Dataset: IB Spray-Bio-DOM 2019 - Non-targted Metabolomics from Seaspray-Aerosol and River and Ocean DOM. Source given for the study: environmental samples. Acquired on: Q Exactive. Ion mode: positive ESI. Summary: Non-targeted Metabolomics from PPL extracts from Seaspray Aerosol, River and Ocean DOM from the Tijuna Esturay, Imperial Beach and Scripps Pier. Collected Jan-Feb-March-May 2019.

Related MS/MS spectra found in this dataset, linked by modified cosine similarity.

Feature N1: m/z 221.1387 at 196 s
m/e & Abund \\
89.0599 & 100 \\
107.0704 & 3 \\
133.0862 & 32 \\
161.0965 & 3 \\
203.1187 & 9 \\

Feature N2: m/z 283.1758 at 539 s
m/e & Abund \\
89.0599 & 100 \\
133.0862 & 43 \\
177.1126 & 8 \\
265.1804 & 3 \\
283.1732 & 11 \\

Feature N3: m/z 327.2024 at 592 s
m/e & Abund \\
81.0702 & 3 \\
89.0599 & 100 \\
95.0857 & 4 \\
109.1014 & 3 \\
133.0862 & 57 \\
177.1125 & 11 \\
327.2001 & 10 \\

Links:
N3 = N2 +C2H4O (44.0266)
N3 = N1 +C4H10O3 (106.0637)

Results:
N2: [M+H]+ of Hexaethylene glycol (C12H26O7); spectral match. OCCOCCOCCOCCOCCOCCO. Belongs to Organooxygen compounds.
N3: N2 +C2H4O, so C14H30O8 as [M+H]+; structure inferred from the neighbour only.
N1: Ion C10H21O5+, likely [M+H]+ of C10H20O5; structure open. Likely class: Organooxygen compounds.
